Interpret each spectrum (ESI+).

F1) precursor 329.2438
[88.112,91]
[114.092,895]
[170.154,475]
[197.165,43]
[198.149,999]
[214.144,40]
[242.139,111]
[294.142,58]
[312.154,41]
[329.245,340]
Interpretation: C17H33N2O4+; most likely C17H32N2O4 as [M+H]+. No structure assigned. Estimated probability 0.98. Retention time: 6.0 min.
Candidates for C17H32N2O4 [M+H]+, with the chance of each: CCCCCNC(=O)CCCCC(=O)NCCCCCC(=O)O (in silico) (0.21) | other (0.79)
Fragment ions: 88.112 C5H14N+ | 114.092 C6H12NO+ | 170.154 C10H20NO+ | 197.165 C11H21N2O+ | 198.149 C11H20NO2+ | 214.144 C11H20NO3+ | 242.139 C12H20NO4+ (loss of C5H13N) | 329.245 C17H33N2O4+ (precursor)

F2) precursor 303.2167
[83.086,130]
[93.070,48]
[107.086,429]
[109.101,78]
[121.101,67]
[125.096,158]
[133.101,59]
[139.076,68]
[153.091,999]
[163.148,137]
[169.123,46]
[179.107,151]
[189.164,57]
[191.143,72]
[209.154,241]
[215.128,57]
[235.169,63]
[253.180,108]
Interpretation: C16H31O5+; most likely C16H30O5 as [M+H]+. No structure assigned. Estimated probability 0.91. Retention time: 6.3 min.
Fragment ions: 83.086 C6H11+ | 93.070 C7H9+ | 107.086 C8H11+ | 109.101 C8H13+ | 125.096 C8H13O+ | 139.076 C8H11O2+ | 153.091 C9H13O2+ | 163.148 C12H19+ | 169.123 C10H17O2+ | 189.164 C14H21+ | 191.143 C13H19O+ | 209.154 C13H21O2+ (loss of C3H10O3) | 215.128 C11H19O4+ (loss of C5H12O) | 235.169 C15H23O2+ (loss of CH8O3) | 253.180 C15H25O3+ (loss of CH6O2)

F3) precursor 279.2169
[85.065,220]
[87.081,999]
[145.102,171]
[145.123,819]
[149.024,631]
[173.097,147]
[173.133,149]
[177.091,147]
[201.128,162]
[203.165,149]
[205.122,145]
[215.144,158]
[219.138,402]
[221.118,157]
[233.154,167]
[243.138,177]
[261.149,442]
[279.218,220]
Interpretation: C14H31O5+; most likely C14H30O5 as [M+H]+. No structure assigned. Estimated probability 0.93. Retention time: 6.6 min.
Candidates for C14H30O5 [M+H]+, with the chance of each: CCOCC(C)OCC(C)OCC(C)OCC(C)O (0.37) | 2-[2-[2-(2-ethoxypropoxy)propoxy]propoxy]propan-1-ol, CCOC(C)COC(C)COC(C)COC(C)CO (0.11) | other (0.52)
Fragment ions: 85.065 C5H9O+ | 87.081 C5H11O+ | 145.102 C11H13+ | 145.123 C8H17O2+ | 203.165 C11H23O3+ (loss of C3H8O2) | 279.218 C14H31O5+ (precursor)

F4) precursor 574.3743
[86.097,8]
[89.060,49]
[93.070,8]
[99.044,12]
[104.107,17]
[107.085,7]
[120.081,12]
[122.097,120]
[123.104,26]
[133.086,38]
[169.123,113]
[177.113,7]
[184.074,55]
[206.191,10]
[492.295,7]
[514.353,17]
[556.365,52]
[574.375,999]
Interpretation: Formula only (level 4): ion C33H52NO7+; adduct uncertain. Retention time: 6.8 min.
Fragment ions: 86.097 C5H12N+ | 93.070 C7H9+ | 99.044 C5H7O2+ | 104.107 C5H14NO+ | 107.085 C8H11+ | 120.081 C8H10N+ | 122.097 C8H12N+ | 169.123 C10H17O2+ | 184.074 C9H12O4+• | 206.191 C14H24N+ | 492.295 C27H42NO7+ (loss of C6H10) | 514.353 C31H48NO5+ (loss of C2H4O2) | 556.365 C33H50NO6+ (loss of H2O) | 574.375 C33H52NO7+ (precursor)

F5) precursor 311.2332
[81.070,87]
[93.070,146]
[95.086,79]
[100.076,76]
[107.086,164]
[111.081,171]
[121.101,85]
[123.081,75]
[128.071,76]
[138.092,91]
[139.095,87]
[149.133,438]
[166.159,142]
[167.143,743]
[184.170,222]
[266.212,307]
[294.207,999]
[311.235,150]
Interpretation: Best ion formula, uncertain: C17H31N2O3+. Estimated probability 0.82. Retention time: 6.9 min.
Fragment ions: 81.070 C6H9+ | 93.070 C7H9+ | 95.086 C7H11+ | 100.076 C5H10NO+ | 107.086 C8H11+ | 111.081 C7H11O+ | 123.081 C8H11O+ | 128.071 C6H10NO2+ | 138.092 C8H12NO+ | 149.133 C11H17+ | 166.159 C11H20N+ | 167.143 C11H19O+ | 184.170 C11H22NO+ | 266.212 C16H28NO2+ (loss of CH3NO) | 294.207 C17H28NO3+ (loss of NH3) | 311.235 C17H31N2O3+ (precursor)

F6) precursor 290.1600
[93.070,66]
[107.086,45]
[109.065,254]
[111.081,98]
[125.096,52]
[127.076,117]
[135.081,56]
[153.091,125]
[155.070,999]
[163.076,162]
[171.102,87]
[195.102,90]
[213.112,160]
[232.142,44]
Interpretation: C13H24NO6+; most likely C13H20O6 as [M+NH4]+. No structure assigned. Estimated probability 0.97. Retention time: 7.1 min.
Fragment ions: 93.070 C7H9+ | 107.086 C8H11+ | 109.065 C7H9O+ | 111.081 C7H11O+ | 125.096 C8H13O+ | 127.076 C7H11O2+ | 135.081 C9H11O+ | 153.091 C9H13O2+ | 155.070 C8H11O3+ | 163.076 C10H11O2+ | 171.102 C9H15O3+ | 195.102 C11H15O3+ (loss of C2H9NO3) | 213.112 C11H17O4+ (loss of C2H7NO2)

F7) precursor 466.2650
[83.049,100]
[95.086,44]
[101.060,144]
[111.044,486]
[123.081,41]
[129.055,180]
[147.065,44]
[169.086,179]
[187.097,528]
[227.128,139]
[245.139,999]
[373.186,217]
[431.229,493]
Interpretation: C21H40NO10+; most likely C21H36O10 as [M+NH4]+. No structure assigned. Estimated probability 0.94. Retention time: 7.2 min.
Fragment ions: 83.049 C5H7O+ | 95.086 C7H11+ | 101.060 C5H9O2+ | 111.044 C6H7O2+ | 123.081 C8H11O+ | 129.055 C6H9O3+ | 147.065 C6H11O4+ | 169.086 C9H13O3+ | 187.097 C9H15O4+ | 227.128 C12H19O4+ | 245.139 C12H21O5+ | 373.186 C18H29O8+ (loss of C3H11NO2) | 431.229 C21H35O9+ (loss of H2O + NH3)

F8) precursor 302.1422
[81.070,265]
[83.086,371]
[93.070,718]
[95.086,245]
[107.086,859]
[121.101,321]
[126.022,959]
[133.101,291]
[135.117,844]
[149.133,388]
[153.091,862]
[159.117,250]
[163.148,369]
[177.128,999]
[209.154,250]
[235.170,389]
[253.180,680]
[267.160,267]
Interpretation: The ion is C14H24NO4S+. Estimated probability 0.98. Retention time: 7.3 min.
Fragment ions: 81.070 C6H9+ | 83.086 C6H11+ | 93.070 C7H9+ | 95.086 C7H11+ | 107.086 C8H11+ | 126.022 C2H8NO3S+ | 135.117 C10H15+ | 149.133 C11H17+ | 153.091 C9H13O2+ | 159.117 C12H15+ | 163.148 C12H19+ | 177.128 C12H17O+ | 209.154 C13H21O2+ (loss of CH3NO2S)

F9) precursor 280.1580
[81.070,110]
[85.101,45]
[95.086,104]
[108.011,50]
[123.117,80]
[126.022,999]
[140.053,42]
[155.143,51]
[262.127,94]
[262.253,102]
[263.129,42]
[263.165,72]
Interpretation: Tentative: Tau-C10:0 (C12H25NO4S, [M+H]+), CCCCCCCCCC(=O)NCCS(=O)(=O)O, or a close isomer. Retention time: 7.6 min.
Fragment ions: 81.070 C6H9+ | 85.101 C6H13+ | 95.086 C7H11+ | 108.011 C2H6NO2S+ | 126.022 C2H8NO3S+ | 155.143 C10H19O+

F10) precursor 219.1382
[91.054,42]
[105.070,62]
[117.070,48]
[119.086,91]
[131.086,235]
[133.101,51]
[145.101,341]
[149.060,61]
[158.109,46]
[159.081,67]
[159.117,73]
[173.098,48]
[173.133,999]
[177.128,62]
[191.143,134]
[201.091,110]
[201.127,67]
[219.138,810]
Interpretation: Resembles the [M+H-H2O]+ spectrum of parthenolide (C=C1C(=O)OC2C1CCC(C)=CCCC1(C)OC21, m/z 231.1380); the precursor differs by -C. Ion formula C14H19O2+. The scaffold is a hypothesis. Retention time: 7.7 min.
Fragment ions: 91.054 C7H7+ | 105.070 C8H9+ | 117.070 C9H9+ | 119.086 C9H11+ | 131.086 C10H11+ (loss of C4H8O2) | 145.101 C11H13+ (loss of C3H6O2) | 149.060 C9H9O2+ (loss of C5H10) | 159.081 C11H11O+ (loss of C3H8O) | 159.117 C12H15+ (loss of C2H4O2) | 173.133 C13H17+ (loss of CH2O2) | 177.128 C12H17O+ (loss of C2H2O) | 191.143 C13H19O+ (loss of CO) | 201.127 C14H17O+ (loss of H2O) | 219.138 C14H19O2+ (precursor)

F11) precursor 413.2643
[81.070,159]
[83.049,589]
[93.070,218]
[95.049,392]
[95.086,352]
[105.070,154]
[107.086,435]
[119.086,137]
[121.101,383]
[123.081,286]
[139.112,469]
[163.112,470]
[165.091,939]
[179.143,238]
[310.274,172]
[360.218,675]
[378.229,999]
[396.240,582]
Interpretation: The ion is C21H37N2O6+. Estimated probability 0.97. Retention time: 8.1 min.
Fragment ions: 81.070 C6H9+ | 83.049 C5H7O+ | 93.070 C7H9+ | 95.049 C6H7O+ | 95.086 C7H11+ | 105.070 C8H9+ | 107.086 C8H11+ | 119.086 C9H11+ | 123.081 C8H11O+ | 139.112 C9H15O+ | 163.112 C11H15O+ | 165.091 C10H13O2+ | 179.143 C12H19O+ | 310.274 C19H36NO2+ | 360.218 C21H30NO4+ (loss of 2 H2O + NH3) | 378.229 C21H32NO5+ (loss of H2O + NH3) | 396.240 C21H34NO6+ (loss of NH3)

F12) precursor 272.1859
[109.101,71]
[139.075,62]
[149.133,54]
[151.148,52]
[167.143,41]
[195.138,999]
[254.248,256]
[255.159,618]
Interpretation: The ion is C14H26NO4+. Estimated probability 1.00. Retention time: 8.4 min.
Fragment ions: 109.101 C8H13+ | 139.075 C8H11O2+ | 149.133 C11H17+ | 151.148 C11H19+ | 167.143 C11H19O+ | 195.138 C12H19O2+ (loss of C2H7NO2) | 255.159 C14H23O4+ (loss of NH3)

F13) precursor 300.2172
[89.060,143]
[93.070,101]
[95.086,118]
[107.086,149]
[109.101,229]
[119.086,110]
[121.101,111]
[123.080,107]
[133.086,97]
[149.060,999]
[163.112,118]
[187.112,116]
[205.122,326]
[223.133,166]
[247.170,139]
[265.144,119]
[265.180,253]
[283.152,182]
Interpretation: C16H30NO4+; most likely C16H26O4 as [M+NH4]+. No structure assigned. Estimated probability 0.93. Retention time: 8.4 min.
Fragment ions: 93.070 C7H9+ | 95.086 C7H11+ | 107.086 C8H11+ | 109.101 C8H13+ | 119.086 C9H11+ | 123.080 C8H11O+ | 149.060 C9H9O2+ | 163.112 C11H15O+ | 187.112 C13H15O+ | 205.122 C13H17O2+ (loss of C3H13NO2) | 223.133 C13H19O3+ (loss of C3H11NO) | 247.170 C16H23O2+ (loss of 2 H2O + NH3) | 265.180 C16H25O3+ (loss of H2O + NH3)

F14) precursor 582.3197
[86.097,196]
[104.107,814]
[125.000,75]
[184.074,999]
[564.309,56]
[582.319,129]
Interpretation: Best ion formula, uncertain: C30H49NO8P+. Estimated probability 0.76. Retention time: 8.8 min.
Fragment ions: 86.097 C5H12N+ | 104.107 C5H14NO+ | 125.000 C2H6O4P+ | 184.074 C5H15NO4P+ | 564.309 C30H47NO7P+ (loss of H2O) | 582.319 C30H49NO8P+ (precursor)

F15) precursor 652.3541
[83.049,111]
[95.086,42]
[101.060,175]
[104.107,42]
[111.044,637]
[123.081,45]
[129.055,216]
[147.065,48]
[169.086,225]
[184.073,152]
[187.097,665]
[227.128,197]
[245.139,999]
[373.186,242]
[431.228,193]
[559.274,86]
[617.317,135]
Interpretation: C30H54NO14+; most likely C30H50O14 as [M+NH4]+. No structure assigned. Class: Carboxylic acids and derivatives. Estimated probability 0.92. Retention time: 8.9 min.
Fragment ions: 83.049 C5H7O+ | 95.086 C7H11+ | 101.060 C5H9O2+ | 111.044 C6H7O2+ | 123.081 C8H11O+ | 129.055 C6H9O3+ | 147.065 C6H11O4+ | 169.086 C9H13O3+ | 184.073 C9H12O4+• | 187.097 C9H15O4+ | 227.128 C12H19O4+ | 245.139 C12H21O5+ | 373.186 C18H29O8+ | 431.228 C21H35O9+ | 559.274 C27H43O12+ (loss of C3H11NO2) | 617.317 C30H49O13+ (loss of H2O + NH3)

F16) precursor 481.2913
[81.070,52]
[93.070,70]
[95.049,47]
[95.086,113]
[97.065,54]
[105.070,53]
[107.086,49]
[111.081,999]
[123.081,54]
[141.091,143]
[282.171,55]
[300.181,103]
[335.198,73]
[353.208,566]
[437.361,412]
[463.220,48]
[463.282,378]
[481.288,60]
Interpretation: The ion is C25H41N2O7+. Estimated probability 0.97. Retention time: 8.9 min.
Fragment ions: 81.070 C6H9+ | 93.070 C7H9+ | 95.049 C6H7O+ | 95.086 C7H11+ | 97.065 C6H9O+ | 105.070 C8H9+ | 107.086 C8H11+ | 111.081 C7H11O+ | 123.081 C8H11O+ | 141.091 C8H13O2+ | 282.171 C15H24NO4+ | 300.181 C15H26NO5+ | 335.198 C18H27N2O4+ | 353.208 C18H29N2O5+ | 463.282 C25H39N2O6+ (loss of H2O) | 481.288 C25H41N2O7+ (precursor)

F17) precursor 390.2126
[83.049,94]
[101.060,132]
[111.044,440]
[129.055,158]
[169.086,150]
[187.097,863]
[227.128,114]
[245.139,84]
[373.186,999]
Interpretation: The ion is C18H32NO8+. Class: Carboxylic acids and derivatives. Estimated probability 1.00. Retention time: 8.9 min.
Fragment ions: 83.049 C5H7O+ | 101.060 C5H9O2+ | 111.044 C6H7O2+ | 129.055 C6H9O3+ | 169.086 C9H13O3+ | 187.097 C9H15O4+ | 227.128 C12H19O4+ | 245.139 C12H21O5+ | 373.186 C18H29O8+ (loss of NH3)

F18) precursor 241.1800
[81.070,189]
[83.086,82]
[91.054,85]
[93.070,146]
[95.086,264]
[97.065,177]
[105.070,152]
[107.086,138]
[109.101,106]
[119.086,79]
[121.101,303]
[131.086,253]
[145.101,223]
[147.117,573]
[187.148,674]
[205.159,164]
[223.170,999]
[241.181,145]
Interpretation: Level 3: related to FA 18:2;O, with -C4H8 (-56.0626 Da). Likely C14H24O3, observed as [M+H]+. Reads as C4H8 fewer (shorter chain). The scaffold is a hypothesis. Retention time: 9.0 min.
Fragment ions: 81.070 C6H9+ | 83.086 C6H11+ | 91.054 C7H7+ | 93.070 C7H9+ | 95.086 C7H11+ | 97.065 C6H9O+ | 105.070 C8H9+ | 107.086 C8H11+ | 109.101 C8H13+ | 119.086 C9H11+ | 131.086 C10H11+ | 145.101 C11H13+ (loss of C3H12O3) | 147.117 C11H15+ (loss of C3H10O3) | 187.148 C14H19+ (loss of 3 H2O) | 205.159 C14H21O+ (loss of 2 H2O) | 223.170 C14H23O2+ (loss of H2O) | 241.181 C14H25O3+ (precursor)

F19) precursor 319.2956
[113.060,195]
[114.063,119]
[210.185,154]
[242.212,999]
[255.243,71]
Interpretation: Not annotated. Retention time: 9.2 min.

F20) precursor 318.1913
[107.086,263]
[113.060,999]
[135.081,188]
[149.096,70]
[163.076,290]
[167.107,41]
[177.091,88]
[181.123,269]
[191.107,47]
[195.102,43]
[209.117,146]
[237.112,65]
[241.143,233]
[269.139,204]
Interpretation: C15H28NO6+; most likely C15H24O6 as [M+NH4]+. No structure assigned. Estimated probability 0.95. Retention time: 9.3 min.
Fragment ions: 107.086 C8H11+ | 113.060 C6H9O2+ | 135.081 C9H11O+ | 149.096 C10H13O+ | 163.076 C10H11O2+ | 167.107 C10H15O2+ | 181.123 C11H17O2+ | 191.107 C12H15O2+ | 209.117 C12H17O3+ | 237.112 C13H17O4+ (loss of C2H11NO2) | 241.143 C13H21O4+ (loss of C2H7NO2) | 269.139 C14H21O5+ (loss of CH7NO)

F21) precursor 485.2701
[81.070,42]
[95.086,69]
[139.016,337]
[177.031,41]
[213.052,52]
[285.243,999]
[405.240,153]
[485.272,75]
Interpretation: Not annotated. Retention time: 9.5 min.

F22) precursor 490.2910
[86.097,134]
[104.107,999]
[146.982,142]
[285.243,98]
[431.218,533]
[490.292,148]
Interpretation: [M+Na]+ of LPC 14:0, C22H46NO7P; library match, given at the level the spectrum supports. Retention time: 9.5 min.
Fragment ions: 86.097 C5H12N+ | 104.107 C5H14NO+ | 146.982 C2H5NaO4P+ | 285.243 C17H33O3+ | 431.218 C19H37NaO7P+ (loss of C3H9N) | 490.292 C22H46NNaO7P+ (precursor)

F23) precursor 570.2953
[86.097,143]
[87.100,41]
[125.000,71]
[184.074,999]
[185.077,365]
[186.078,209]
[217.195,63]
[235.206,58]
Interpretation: Unknown. Retention time: 9.8 min.

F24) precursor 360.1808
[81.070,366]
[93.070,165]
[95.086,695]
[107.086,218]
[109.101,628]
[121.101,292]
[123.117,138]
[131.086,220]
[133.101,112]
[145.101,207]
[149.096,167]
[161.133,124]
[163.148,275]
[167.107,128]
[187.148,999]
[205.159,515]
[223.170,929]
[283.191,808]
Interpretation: The ion is C20H26NO5+. Estimated probability 0.91. Retention time: 9.9 min.
Fragment ions: 81.070 C6H9+ | 93.070 C7H9+ | 95.086 C7H11+ | 107.086 C8H11+ | 109.101 C8H13+ | 123.117 C9H15+ | 131.086 C10H11+ | 145.101 C11H13+ | 149.096 C10H13O+ | 161.133 C12H17+ | 163.148 C12H19+ | 167.107 C10H15O2+ | 187.148 C14H19+ | 205.159 C14H21O+ | 223.170 C14H23O2+

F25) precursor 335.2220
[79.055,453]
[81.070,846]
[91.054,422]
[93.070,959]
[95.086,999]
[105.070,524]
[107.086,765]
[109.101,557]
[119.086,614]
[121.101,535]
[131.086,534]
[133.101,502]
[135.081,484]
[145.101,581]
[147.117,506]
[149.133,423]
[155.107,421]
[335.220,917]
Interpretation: No confident match or formula. Retention time: 9.9 min.

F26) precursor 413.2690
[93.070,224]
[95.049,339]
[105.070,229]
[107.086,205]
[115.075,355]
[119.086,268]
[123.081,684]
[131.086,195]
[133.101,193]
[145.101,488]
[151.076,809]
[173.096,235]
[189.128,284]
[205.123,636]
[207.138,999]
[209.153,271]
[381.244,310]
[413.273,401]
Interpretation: The ion is C26H37O4+. Estimated probability 0.98. Retention time: 10.1 min.
Fragment ions: 93.070 C7H9+ | 95.049 C6H7O+ | 105.070 C8H9+ | 107.086 C8H11+ | 115.075 C6H11O2+ | 119.086 C9H11+ | 123.081 C8H11O+ | 131.086 C10H11+ | 145.101 C11H13+ | 151.076 C9H11O2+ | 173.096 C12H13O+ | 189.128 C13H17O+ | 205.123 C13H17O2+ | 207.138 C13H19O2+ | 209.153 C13H21O2+ | 381.244 C25H33O3+ (loss of CH4O) | 413.273 C26H37O4+ (precursor)

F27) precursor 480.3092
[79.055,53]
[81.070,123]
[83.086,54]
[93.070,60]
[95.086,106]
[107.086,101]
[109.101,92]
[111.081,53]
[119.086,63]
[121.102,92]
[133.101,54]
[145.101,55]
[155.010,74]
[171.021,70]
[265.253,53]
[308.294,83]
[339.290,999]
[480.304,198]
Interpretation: lysophosphatidylethanolamine; LPE 18:1; C23H46NO7P; [M+H]+. Double-bond position and branching are not determined. Retention time: 10.2 min.
Fragment ions: 79.055 C6H7+ | 81.070 C6H9+ | 83.086 C6H11+ | 93.070 C7H9+ | 95.086 C7H11+ | 107.086 C8H11+ | 109.101 C8H13+ | 111.081 C7H11O+ | 119.086 C9H11+ | 145.101 C11H13+ | 155.010 C3H8O5P+ | 171.021 C7H8O3P+ | 265.253 C18H33O+ | 339.290 C21H39O3+ | 480.304 C23H47NO7P+ (precursor)

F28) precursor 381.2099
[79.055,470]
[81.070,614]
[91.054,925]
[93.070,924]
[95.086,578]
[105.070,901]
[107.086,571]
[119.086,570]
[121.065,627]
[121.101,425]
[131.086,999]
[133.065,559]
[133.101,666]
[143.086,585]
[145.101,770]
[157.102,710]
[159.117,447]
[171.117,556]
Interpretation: Level 4: C21H33O4S+. Retention time: 10.4 min.
Fragment ions: 79.055 C6H7+ | 81.070 C6H9+ | 91.054 C7H7+ | 93.070 C7H9+ | 95.086 C7H11+ | 105.070 C8H9+ | 107.086 C8H11+ | 119.086 C9H11+ | 121.065 C8H9O+ | 131.086 C10H11+ | 133.065 C9H9O+ | 143.086 C11H11+ | 145.101 C11H13+ | 157.102 C12H13+ | 159.117 C12H15+ | 171.117 C13H15+

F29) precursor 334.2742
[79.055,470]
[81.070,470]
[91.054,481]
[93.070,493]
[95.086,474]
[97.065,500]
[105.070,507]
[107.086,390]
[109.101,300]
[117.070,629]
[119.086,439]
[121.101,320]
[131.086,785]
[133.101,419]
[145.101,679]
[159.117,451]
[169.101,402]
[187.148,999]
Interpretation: C21H36NO2+; most likely C21H32O2 as [M+NH4]+. No structure assigned. Estimated probability 0.85. Retention time: 10.6 min.
Fragment ions: 79.055 C6H7+ | 81.070 C6H9+ | 91.054 C7H7+ | 93.070 C7H9+ | 95.086 C7H11+ | 97.065 C6H9O+ | 105.070 C8H9+ | 107.086 C8H11+ | 109.101 C8H13+ | 117.070 C9H9+ | 119.086 C9H11+ | 131.086 C10H11+ | 145.101 C11H13+ | 159.117 C12H15+ | 169.101 C13H13+ | 187.148 C14H19+

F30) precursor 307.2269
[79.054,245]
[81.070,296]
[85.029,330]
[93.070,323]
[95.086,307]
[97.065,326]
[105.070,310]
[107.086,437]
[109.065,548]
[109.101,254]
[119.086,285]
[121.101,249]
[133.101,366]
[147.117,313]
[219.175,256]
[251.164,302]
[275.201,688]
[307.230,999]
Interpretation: Unknown. Retention time: 10.7 min.

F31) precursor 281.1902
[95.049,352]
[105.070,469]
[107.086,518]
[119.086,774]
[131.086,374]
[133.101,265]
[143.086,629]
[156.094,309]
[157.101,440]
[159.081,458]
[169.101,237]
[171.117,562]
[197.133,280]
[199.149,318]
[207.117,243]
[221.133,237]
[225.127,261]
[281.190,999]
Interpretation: The ion is C20H25O+. Estimated probability 1.00. Retention time: 10.7 min.
Fragment ions: 95.049 C6H7O+ | 105.070 C8H9+ | 107.086 C8H11+ | 119.086 C9H11+ | 131.086 C10H11+ | 143.086 C11H11+ | 156.094 C12H12+• | 157.101 C12H13+ | 159.081 C11H11O+ | 169.101 C13H13+ | 171.117 C13H15+ | 197.133 C15H17+ (loss of C5H8O) | 199.149 C15H19+ (loss of C5H6O) | 207.117 C16H15+ (loss of C4H10O) | 221.133 C17H17+ (loss of C3H8O) | 225.127 C16H17O+ (loss of C4H8) | 281.190 C20H25O+ (precursor)

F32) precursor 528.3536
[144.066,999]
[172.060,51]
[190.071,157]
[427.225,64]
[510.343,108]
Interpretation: Best ion formula, uncertain: C28H50NO8+. Estimated probability 0.77. Retention time: 11.0 min.
Fragment ions: 144.066 C6H10NO3+ | 172.060 C7H10NO4+ | 190.071 C7H12NO5+ | 510.343 C28H48NO7+ (loss of H2O)

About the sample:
Source given for the study: Ocean Environmental Samples
MS platform: Q Exactive
Sample metadata: method: Q Exactive
Dataset: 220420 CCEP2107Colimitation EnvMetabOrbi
Tags: Ocean
